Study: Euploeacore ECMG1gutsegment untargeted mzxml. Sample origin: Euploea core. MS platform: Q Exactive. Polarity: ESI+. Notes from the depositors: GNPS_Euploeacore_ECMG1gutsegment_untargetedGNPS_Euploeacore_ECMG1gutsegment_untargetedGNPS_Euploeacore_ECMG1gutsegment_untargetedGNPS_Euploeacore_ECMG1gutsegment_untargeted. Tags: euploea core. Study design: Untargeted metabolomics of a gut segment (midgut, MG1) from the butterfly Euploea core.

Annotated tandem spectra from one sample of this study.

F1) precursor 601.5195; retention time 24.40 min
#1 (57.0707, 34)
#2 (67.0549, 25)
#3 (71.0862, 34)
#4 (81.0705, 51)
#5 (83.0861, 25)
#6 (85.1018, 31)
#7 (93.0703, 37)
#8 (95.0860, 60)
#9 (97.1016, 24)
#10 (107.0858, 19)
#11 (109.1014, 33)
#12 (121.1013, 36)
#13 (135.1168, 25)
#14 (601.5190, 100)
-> Ion formula C39H69O4+; adduct and structure open. Likely class: Glycerolipids. Confidence 1.00.
Peaks:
  57.0707: C4H9+
  67.0549: C5H7+
  71.0862: C5H11+
  81.0705: C6H9+
  83.0861: C6H11+
  85.1018: C6H13+
  93.0703: C7H9+
  95.0860: C7H11+
  97.1016: C7H13+
  107.0858: C8H11+
  109.1014: C8H13+
  121.1013: C9H13+
  135.1168: C10H15+
  601.5190: precursor

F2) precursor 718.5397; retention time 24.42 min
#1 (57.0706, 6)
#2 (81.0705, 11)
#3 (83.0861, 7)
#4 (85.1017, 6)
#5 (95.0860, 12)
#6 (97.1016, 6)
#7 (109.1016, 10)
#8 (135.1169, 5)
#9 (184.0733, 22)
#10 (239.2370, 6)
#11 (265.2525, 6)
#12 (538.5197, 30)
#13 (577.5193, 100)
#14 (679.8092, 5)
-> Ion formula C39H77NO8P+; adduct and structure open. Likely class: Glycerophospholipids. Confidence 1.00.
Peaks:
  57.0706: C4H9+
  81.0705: C6H9+
  83.0861: C6H11+
  85.1017: C6H13+
  95.0860: C7H11+
  97.1016: C7H13+
  109.1016: C8H13+
  135.1169: C10H15+
  184.0733: C5H15NO4P+
  239.2370: C16H31O+
  265.2525: C18H33O+
  538.5197: C34H68NO3+
  577.5193: C37H69O4+

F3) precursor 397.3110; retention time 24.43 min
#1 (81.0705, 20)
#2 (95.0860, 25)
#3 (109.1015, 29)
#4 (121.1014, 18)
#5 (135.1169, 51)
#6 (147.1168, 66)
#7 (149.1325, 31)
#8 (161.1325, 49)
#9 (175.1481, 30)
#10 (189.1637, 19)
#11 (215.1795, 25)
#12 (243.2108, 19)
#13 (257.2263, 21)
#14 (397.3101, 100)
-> Ion formula C27H41O2+; adduct and structure open. Confidence 0.99.
Peaks:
  81.0705: C6H9+
  95.0860: C7H11+
  109.1015: C8H13+
  121.1014: C9H13+
  135.1169: C10H15+
  147.1168: C11H15+
  149.1325: C11H17+
  161.1325: C12H17+
  175.1481: C13H19+
  189.1637: C14H21+
  215.1795: C16H23+
  243.2108: C18H27+
  257.2263: C19H29+
  397.3101: precursor

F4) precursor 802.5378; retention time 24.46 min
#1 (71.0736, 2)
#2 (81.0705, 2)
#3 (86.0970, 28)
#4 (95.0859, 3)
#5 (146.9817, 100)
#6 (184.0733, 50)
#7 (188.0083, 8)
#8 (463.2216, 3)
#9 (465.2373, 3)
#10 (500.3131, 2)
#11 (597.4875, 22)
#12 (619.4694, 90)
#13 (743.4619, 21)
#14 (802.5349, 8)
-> Ion C44H78NNaO8P+, likely [M+Na]+ of C44H78NO8P; structure open. Likely class: Glycerophospholipids. Confidence 0.94.
Peaks:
  86.0970: C5H12N+
  146.9817: C2H5NaO4P+
  188.0083: C4H8NNaO4P+
  743.4619: C41H69NaO8P+ (C3H9N lost)
  802.5349: precursor

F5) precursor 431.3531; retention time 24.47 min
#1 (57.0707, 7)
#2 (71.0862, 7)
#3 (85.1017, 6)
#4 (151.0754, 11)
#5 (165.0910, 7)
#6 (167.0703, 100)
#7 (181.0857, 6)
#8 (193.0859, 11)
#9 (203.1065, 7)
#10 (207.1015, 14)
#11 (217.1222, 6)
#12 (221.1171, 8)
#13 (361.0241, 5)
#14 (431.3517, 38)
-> Ion formula C28H47O3+; adduct and structure open. Confidence 0.99.
Peaks:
  57.0707: C4H9+
  71.0862: C5H11+
  85.1017: C6H13+
  151.0754: C9H11O2+
  165.0910: C10H13O2+
  167.0703: C9H11O3+
  181.0857: C10H13O3+
  193.0859: C11H13O3+
  203.1065: C13H15O2+
  207.1015: C12H15O3+
  217.1222: C14H17O2+
  221.1171: C13H17O3+
  431.3517: precursor

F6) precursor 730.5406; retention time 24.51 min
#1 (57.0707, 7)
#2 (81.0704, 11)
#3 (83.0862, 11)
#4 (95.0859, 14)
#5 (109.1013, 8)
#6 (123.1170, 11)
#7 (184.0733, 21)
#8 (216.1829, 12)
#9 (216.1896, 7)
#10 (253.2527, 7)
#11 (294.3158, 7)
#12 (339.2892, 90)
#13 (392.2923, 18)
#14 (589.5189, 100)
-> Ion formula C40H77NO8P+; adduct and structure open. Likely class: Glycerophospholipids. Confidence 1.00.
Peaks:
  57.0707: C4H9+
  81.0704: C6H9+
  83.0862: C6H11+
  95.0859: C7H11+
  109.1013: C8H13+
  123.1170: C9H15+
  184.0733: C5H15NO4P+
  253.2527: C17H33O+
  294.3158: C20H40N+
  339.2892: C21H39O3+
  392.2923: C20H43NO4P+
  589.5189: C38H69O4+

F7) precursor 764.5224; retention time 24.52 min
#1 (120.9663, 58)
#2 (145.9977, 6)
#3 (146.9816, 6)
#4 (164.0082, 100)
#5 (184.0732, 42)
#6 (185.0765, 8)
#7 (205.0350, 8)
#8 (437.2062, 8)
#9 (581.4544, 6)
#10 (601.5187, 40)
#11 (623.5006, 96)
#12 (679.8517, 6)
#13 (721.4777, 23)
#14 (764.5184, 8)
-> Ion formula C41H76NNaO8P+; adduct and structure open. Likely class: Glycerophospholipids. Confidence 0.98.
Peaks:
  145.9977: C2H6NNaO3P+
  146.9816: C2H5NaO4P+
  164.0082: C2H8NNaO4P+
  437.2062: C21H35NaO6P+
  623.5006: C39H68NaO4+
  721.4777: C39H71NaO8P+ (C2H5N lost)
  764.5184: precursor

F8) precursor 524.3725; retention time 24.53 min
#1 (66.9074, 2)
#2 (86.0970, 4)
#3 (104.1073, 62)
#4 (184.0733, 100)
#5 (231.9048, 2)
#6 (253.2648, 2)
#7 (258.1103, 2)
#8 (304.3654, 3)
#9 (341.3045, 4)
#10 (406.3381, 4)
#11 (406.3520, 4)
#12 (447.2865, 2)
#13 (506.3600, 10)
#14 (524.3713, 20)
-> Lipid: LPC 18:0 (C26H54NO7P, [M+H]+). Branching and the place of the chain on the backbone are not determined.
Peaks:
  86.0970: C5H12N+
  104.1073: C5H14NO+
  184.0733: C5H15NO4P+
  341.3045: C21H41O3+
  506.3600: C26H53NO6P+ (H2O lost)
  524.3713: precursor

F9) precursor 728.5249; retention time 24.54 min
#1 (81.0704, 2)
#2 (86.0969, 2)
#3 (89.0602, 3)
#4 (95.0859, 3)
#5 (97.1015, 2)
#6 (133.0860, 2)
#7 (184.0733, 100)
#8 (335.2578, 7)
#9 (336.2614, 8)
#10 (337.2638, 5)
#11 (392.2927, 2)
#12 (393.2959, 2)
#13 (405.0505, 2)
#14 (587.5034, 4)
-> Fragments are those of a phosphatidylcholine. Mass fits PC 32:3, C40H74NO8P, as [M+H]+.
Peaks:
  184.0733: C5H15NO4P+
  335.2578: C21H35O3+

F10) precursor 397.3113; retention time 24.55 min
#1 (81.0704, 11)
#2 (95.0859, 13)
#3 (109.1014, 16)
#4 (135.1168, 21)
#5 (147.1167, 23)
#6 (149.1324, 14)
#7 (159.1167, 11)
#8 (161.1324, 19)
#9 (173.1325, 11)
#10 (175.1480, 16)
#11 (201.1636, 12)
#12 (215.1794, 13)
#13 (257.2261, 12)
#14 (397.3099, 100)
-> Ion formula C27H41O2+; adduct and structure open. Likely class: Steroids and steroid derivatives. Confidence 1.00.
Peaks:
  81.0704: C6H9+
  95.0859: C7H11+
  109.1014: C8H13+
  135.1168: C10H15+
  147.1167: C11H15+
  149.1324: C11H17+
  159.1167: C12H15+
  161.1324: C12H17+
  173.1325: C13H17+
  175.1480: C13H19+
  201.1636: C15H21+
  215.1794: C16H23+
  257.2261: C19H29+
  397.3099: precursor

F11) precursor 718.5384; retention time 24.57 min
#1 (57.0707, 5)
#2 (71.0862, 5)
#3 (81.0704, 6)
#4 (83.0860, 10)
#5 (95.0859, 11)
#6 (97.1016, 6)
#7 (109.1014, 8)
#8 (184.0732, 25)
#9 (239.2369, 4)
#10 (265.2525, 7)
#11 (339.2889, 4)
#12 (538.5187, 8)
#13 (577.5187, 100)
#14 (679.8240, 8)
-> Ion formula C39H77NO8P+; adduct and structure open. Likely class: Glycerophospholipids. Confidence 1.00.
Peaks:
  57.0707: C4H9+
  71.0862: C5H11+
  81.0704: C6H9+
  83.0860: C6H11+
  95.0859: C7H11+
  97.1016: C7H13+
  109.1014: C8H13+
  184.0732: C5H15NO4P+
  239.2369: C16H31O+
  265.2525: C18H33O+
  339.2889: C21H39O3+
  538.5187: C34H68NO3+
  577.5187: C37H69O4+

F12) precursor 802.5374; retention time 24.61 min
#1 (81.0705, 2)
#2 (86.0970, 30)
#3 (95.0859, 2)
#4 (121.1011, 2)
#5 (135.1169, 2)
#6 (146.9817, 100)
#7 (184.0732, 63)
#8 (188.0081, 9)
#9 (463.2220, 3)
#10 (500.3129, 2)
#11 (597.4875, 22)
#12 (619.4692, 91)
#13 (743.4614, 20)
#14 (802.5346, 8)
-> Ion C44H78NNaO8P+, likely [M+Na]+ of C44H78NO8P; structure open. Likely class: Glycerophospholipids. Confidence 0.94.
Peaks:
  86.0970: C5H12N+
  146.9817: C2H5NaO4P+
  188.0081: C4H8NNaO4P+
  743.4614: C41H69NaO8P+ (C3H9N lost)
  802.5346: precursor

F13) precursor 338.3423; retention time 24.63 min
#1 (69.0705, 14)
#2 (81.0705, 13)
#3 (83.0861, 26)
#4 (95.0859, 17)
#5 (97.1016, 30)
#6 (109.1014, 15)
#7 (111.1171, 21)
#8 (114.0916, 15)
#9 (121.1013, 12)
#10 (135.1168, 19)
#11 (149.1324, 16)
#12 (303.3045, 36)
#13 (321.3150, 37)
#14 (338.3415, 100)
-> Ion C22H44NO+, likely [M+H]+ of C22H43NO; structure open. Confidence 1.00.
Peaks:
  69.0705: C5H9+
  81.0705: C6H9+
  83.0861: C6H11+
  95.0859: C7H11+
  97.1016: C7H13+
  109.1014: C8H13+
  111.1171: C8H15+
  114.0916: C6H12NO+
  121.1013: C9H13+
  135.1168: C10H15+
  149.1324: C11H17+
  303.3045: C22H39+ (H2O + NH3 lost)
  321.3150: C22H41O+ (NH3 lost)
  338.3415: precursor

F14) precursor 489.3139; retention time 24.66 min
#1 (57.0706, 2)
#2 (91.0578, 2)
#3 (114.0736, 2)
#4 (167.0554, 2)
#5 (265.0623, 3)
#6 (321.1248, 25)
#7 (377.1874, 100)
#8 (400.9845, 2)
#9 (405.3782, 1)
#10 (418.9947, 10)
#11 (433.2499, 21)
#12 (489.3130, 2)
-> Ion C29H46O4P+, likely [M+H]+ of C29H45O4P; structure open. Confidence 0.91.
Peaks:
  321.1248: C17H22O4P+
  377.1874: C21H30O4P+
  433.2499: C25H38O4P+ (C4H8 lost)
  489.3130: precursor
Structure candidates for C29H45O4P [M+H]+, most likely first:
  bis(2,4-ditert-butylphenyl) methyl phosphate, COP(=O)(Oc1ccc(C(C)(C)C)cc1C(C)(C)C)Oc1ccc(C(C)(C)C)cc1C(C)(C)C, p=0.37
  other, p=0.63

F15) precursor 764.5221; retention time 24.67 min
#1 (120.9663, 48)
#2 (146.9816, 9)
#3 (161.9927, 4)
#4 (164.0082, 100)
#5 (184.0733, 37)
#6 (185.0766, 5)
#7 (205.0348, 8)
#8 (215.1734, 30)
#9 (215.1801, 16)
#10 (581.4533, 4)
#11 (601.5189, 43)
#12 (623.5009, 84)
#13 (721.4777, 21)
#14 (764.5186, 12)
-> Ion formula C41H76NNaO8P+; adduct and structure open. Likely class: Glycerophospholipids. Confidence 0.98.
Peaks:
  146.9816: C2H5NaO4P+
  164.0082: C2H8NNaO4P+
  215.1801: C16H23+
  623.5009: C39H68NaO4+
  721.4777: C39H71NaO8P+ (C2H5N lost)
  764.5186: precursor

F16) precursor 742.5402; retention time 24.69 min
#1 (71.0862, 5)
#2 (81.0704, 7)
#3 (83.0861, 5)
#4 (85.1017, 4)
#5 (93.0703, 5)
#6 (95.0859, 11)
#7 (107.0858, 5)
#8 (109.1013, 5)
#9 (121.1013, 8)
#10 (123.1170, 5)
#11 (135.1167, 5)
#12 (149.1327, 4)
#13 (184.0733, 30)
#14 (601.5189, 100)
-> Ion formula C41H77NO8P+; adduct and structure open. Likely class: Glycerophospholipids. Confidence 1.00.
Peaks:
  71.0862: C5H11+
  81.0704: C6H9+
  83.0861: C6H11+
  85.1017: C6H13+
  93.0703: C7H9+
  95.0859: C7H11+
  107.0858: C8H11+
  109.1013: C8H13+
  121.1013: C9H13+
  123.1170: C9H15+
  135.1167: C10H15+
  149.1327: C11H17+
  184.0733: C5H15NO4P+
  601.5189: C39H69O4+

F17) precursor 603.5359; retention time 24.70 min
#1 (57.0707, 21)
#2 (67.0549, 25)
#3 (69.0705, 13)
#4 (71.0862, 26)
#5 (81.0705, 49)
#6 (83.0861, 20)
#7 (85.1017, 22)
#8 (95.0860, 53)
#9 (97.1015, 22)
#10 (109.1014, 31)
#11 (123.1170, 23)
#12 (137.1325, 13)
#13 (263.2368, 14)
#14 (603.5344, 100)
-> Ion formula C39H71O4+; adduct and structure open. Likely class: Glycerolipids. Confidence 0.99.
Peaks:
  57.0707: C4H9+
  67.0549: C5H7+
  69.0705: C5H9+
  71.0862: C5H11+
  81.0705: C6H9+
  83.0861: C6H11+
  85.1017: C6H13+
  95.0860: C7H11+
  97.1015: C7H13+
  109.1014: C8H13+
  123.1170: C9H15+
  137.1325: C10H17+
  263.2368: C18H31O+
  603.5344: precursor

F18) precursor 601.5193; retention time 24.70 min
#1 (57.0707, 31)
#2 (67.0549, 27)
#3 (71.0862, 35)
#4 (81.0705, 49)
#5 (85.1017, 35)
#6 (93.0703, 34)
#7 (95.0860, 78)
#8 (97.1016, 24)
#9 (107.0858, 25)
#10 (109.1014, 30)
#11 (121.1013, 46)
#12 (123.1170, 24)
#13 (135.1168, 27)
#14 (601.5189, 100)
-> Ion formula C39H69O4+; adduct and structure open. Likely class: Glycerolipids. Confidence 1.00.
Peaks:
  57.0707: C4H9+
  67.0549: C5H7+
  71.0862: C5H11+
  81.0705: C6H9+
  85.1017: C6H13+
  93.0703: C7H9+
  95.0860: C7H11+
  97.1016: C7H13+
  107.0858: C8H11+
  109.1014: C8H13+
  121.1013: C9H13+
  123.1170: C9H15+
  135.1168: C10H15+
  601.5189: precursor

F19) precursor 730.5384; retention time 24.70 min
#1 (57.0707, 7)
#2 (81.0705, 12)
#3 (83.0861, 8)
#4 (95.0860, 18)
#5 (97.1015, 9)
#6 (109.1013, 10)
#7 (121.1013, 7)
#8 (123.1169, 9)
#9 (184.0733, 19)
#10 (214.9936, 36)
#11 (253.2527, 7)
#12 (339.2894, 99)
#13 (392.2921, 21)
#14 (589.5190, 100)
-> Ion formula C40H77NO8P+; adduct and structure open. Likely class: Glycerophospholipids. Confidence 1.00.
Peaks:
  57.0707: C4H9+
  81.0705: C6H9+
  83.0861: C6H11+
  95.0860: C7H11+
  97.1015: C7H13+
  109.1013: C8H13+
  121.1013: C9H13+
  123.1169: C9H15+
  184.0733: C5H15NO4P+
  253.2527: C17H33O+
  339.2894: C21H39O3+
  392.2921: C20H43NO4P+
  589.5190: C38H69O4+

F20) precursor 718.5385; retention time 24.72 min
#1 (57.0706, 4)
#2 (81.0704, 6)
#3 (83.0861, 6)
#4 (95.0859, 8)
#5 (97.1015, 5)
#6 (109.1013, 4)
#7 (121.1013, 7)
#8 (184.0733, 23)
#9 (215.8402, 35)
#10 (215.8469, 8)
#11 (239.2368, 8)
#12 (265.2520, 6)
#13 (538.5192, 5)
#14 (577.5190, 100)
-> Ion formula C39H77NO8P+; adduct and structure open. Confidence 0.99.
Peaks:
  57.0706: C4H9+
  81.0704: C6H9+
  83.0861: C6H11+
  95.0859: C7H11+
  97.1015: C7H13+
  109.1013: C8H13+
  121.1013: C9H13+
  184.0733: C5H15NO4P+
  239.2368: C16H31O+
  265.2520: C18H33O+
  538.5192: C34H68NO3+
  577.5190: C37H69O4+

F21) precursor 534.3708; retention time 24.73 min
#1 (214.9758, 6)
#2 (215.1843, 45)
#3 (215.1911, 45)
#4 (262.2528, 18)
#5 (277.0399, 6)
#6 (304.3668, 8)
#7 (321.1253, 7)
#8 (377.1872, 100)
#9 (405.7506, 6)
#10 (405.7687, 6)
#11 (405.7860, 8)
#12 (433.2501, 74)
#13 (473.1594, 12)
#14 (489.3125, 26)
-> No confident match or formula.

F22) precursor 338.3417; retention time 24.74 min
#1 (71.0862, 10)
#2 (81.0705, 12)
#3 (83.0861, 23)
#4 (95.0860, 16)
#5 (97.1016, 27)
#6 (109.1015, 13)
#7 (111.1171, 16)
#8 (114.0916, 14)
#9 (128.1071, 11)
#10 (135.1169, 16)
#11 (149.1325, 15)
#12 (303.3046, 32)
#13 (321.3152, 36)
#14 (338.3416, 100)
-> Ion C22H44NO+, likely [M+H]+ of C22H43NO; structure open. Likely class: Fatty Acyls. Confidence 0.99.
Peaks:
  71.0862: C5H11+
  81.0705: C6H9+
  83.0861: C6H11+
  95.0860: C7H11+
  97.1016: C7H13+
  109.1015: C8H13+
  111.1171: C8H15+
  114.0916: C6H12NO+
  128.1071: C7H14NO+
  135.1169: C10H15+
  149.1325: C11H17+
  303.3046: C22H39+ (H2O + NH3 lost)
  321.3152: C22H41O+ (NH3 lost)
  338.3416: precursor

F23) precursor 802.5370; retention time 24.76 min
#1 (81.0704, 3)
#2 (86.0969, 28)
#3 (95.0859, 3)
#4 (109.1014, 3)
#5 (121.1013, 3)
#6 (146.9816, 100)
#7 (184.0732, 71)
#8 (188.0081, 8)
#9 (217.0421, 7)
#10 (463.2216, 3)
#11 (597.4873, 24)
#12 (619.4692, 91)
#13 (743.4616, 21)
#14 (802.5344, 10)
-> Ion C44H78NNaO8P+, likely [M+Na]+ of C44H78NO8P; structure open. Likely class: Glycerophospholipids. Confidence 0.94.
Peaks:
  86.0969: C5H12N+
  146.9816: C2H5NaO4P+
  188.0081: C4H8NNaO4P+
  743.4616: C41H69NaO8P+ (C3H9N lost)
  802.5344: precursor

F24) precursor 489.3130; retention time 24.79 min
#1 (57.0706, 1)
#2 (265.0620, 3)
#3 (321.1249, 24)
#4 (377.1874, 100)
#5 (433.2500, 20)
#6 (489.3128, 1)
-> Ion C29H46O4P+, likely [M+H]+ of C29H45O4P; structure open. Confidence 0.92.
Peaks:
  321.1249: C17H22O4P+
  377.1874: C21H30O4P+
  433.2500: C25H38O4P+ (C4H8 lost)
  489.3128: precursor
Structure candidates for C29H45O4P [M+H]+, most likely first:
  bis(2,4-ditert-butylphenyl) methyl phosphate, COP(=O)(Oc1ccc(C(C)(C)C)cc1C(C)(C)C)Oc1ccc(C(C)(C)C)cc1C(C)(C)C, p=0.37
  other, p=0.63

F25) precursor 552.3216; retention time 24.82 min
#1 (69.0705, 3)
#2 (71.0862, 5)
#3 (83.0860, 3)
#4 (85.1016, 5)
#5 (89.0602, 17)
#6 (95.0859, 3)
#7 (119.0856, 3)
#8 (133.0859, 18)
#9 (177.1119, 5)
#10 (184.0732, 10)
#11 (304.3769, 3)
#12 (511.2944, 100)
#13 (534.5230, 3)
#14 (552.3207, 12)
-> No confident match or formula.

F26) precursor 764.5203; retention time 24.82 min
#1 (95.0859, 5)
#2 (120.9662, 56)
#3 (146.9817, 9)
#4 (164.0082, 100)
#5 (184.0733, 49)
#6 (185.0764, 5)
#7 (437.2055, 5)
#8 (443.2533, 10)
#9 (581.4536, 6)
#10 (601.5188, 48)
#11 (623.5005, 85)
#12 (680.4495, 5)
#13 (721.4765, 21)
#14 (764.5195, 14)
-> Ion formula C41H76NNaO8P+; adduct and structure open. Likely class: Glycerophospholipids. Confidence 0.98.
Peaks:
  95.0859: C7H11+
  146.9817: C2H5NaO4P+
  164.0082: C2H8NNaO4P+
  437.2055: C21H35NaO6P+
  443.2533: C21H41NaO6P+
  623.5005: C39H68NaO4+
  721.4765: C39H71NaO8P+ (C2H5N lost)
  764.5195: precursor

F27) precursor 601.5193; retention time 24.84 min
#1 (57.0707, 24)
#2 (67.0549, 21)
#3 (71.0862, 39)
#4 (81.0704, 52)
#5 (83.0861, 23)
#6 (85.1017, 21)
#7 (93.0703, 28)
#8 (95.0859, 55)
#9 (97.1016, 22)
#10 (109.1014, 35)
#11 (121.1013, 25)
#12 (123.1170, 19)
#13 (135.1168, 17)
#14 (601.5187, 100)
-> Ion formula C39H69O4+; adduct and structure open. Likely class: Glycerolipids. Confidence 1.00.
Peaks:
  57.0707: C4H9+
  67.0549: C5H7+
  71.0862: C5H11+
  81.0704: C6H9+
  83.0861: C6H11+
  85.1017: C6H13+
  93.0703: C7H9+
  95.0859: C7H11+
  97.1016: C7H13+
  109.1014: C8H13+
  121.1013: C9H13+
  123.1170: C9H15+
  135.1168: C10H15+
  601.5187: precursor

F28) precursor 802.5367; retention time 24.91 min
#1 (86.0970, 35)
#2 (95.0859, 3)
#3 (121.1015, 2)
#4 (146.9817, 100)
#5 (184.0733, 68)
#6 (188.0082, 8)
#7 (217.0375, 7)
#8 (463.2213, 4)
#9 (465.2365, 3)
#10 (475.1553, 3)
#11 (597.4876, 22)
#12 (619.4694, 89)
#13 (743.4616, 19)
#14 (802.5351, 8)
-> Ion C44H78NNaO8P+, likely [M+Na]+ of C44H78NO8P; structure open. Likely class: Glycerophospholipids. Confidence 0.93.
Peaks:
  86.0970: C5H12N+
  146.9817: C2H5NaO4P+
  188.0082: C4H8NNaO4P+
  743.4616: C41H69NaO8P+ (C3H9N lost)
  802.5351: precursor

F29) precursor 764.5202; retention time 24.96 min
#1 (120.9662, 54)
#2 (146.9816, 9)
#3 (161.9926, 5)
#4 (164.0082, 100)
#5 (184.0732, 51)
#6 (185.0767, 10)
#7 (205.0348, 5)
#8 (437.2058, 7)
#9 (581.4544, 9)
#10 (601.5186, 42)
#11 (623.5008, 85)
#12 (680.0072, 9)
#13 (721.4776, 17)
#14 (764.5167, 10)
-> Ion formula C41H76NNaO8P+; adduct and structure open. Likely class: Glycerophospholipids. Confidence 0.98.
Peaks:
  146.9816: C2H5NaO4P+
  161.9926: C2H6NNaO4P+
  164.0082: C2H8NNaO4P+
  437.2058: C21H35NaO6P+
  623.5008: C39H68NaO4+
  721.4776: C39H71NaO8P+ (C2H5N lost)
  764.5167: precursor

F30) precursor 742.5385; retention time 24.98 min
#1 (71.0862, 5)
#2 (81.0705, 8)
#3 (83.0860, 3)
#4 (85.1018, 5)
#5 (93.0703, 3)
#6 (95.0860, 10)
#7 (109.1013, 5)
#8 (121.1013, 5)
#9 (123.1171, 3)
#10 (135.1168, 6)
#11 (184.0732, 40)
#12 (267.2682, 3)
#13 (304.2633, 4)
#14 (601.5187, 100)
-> Ion formula C41H77NO8P+; adduct and structure open. Likely class: Glycerophospholipids. Confidence 1.00.
Peaks:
  71.0862: C5H11+
  81.0705: C6H9+
  85.1018: C6H13+
  95.0860: C7H11+
  109.1013: C8H13+
  121.1013: C9H13+
  135.1168: C10H15+
  184.0732: C5H15NO4P+
  601.5187: C39H69O4+

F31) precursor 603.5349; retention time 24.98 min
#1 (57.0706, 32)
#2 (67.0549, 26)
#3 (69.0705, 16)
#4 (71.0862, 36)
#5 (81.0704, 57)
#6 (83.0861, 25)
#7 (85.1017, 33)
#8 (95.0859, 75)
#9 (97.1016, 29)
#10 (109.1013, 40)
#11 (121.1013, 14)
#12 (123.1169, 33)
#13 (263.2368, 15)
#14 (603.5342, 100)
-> Ion formula C39H71O4+; adduct and structure open. Likely class: Glycerolipids. Confidence 0.99.
Peaks:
  57.0706: C4H9+
  67.0549: C5H7+
  69.0705: C5H9+
  71.0862: C5H11+
  81.0704: C6H9+
  83.0861: C6H11+
  85.1017: C6H13+
  95.0859: C7H11+
  97.1016: C7H13+
  109.1013: C8H13+
  121.1013: C9H13+
  123.1169: C9H15+
  263.2368: C18H31O+
  603.5342: precursor

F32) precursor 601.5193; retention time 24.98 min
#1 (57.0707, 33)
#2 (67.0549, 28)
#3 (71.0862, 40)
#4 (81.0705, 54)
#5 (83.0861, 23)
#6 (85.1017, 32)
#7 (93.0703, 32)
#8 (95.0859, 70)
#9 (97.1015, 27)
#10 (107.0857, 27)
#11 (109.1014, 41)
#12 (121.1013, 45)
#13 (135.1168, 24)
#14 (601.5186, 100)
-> Ion formula C39H69O4+; adduct and structure open. Likely class: Glycerolipids. Confidence 1.00. May be an in-source fragment of F29.
Peaks:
  57.0707: C4H9+
  67.0549: C5H7+
  71.0862: C5H11+
  81.0705: C6H9+
  83.0861: C6H11+
  85.1017: C6H13+
  93.0703: C7H9+
  95.0859: C7H11+
  97.1015: C7H13+
  107.0857: C8H11+
  109.1014: C8H13+
  121.1013: C9H13+
  135.1168: C10H15+
  601.5186: precursor

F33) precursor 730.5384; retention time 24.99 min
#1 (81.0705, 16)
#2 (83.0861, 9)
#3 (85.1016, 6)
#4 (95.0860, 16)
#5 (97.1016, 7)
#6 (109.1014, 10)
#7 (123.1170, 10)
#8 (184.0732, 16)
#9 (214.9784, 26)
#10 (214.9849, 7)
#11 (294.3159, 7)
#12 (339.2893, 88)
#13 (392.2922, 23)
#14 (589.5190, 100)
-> Ion formula C40H77NO8P+; adduct and structure open. Confidence 1.00.
Peaks:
  81.0705: C6H9+
  83.0861: C6H11+
  85.1016: C6H13+
  95.0860: C7H11+
  97.1016: C7H13+
  109.1014: C8H13+
  123.1170: C9H15+
  184.0732: C5H15NO4P+
  294.3159: C20H40N+
  339.2893: C21H39O3+
  392.2922: C20H43NO4P+
  589.5190: C38H69O4+
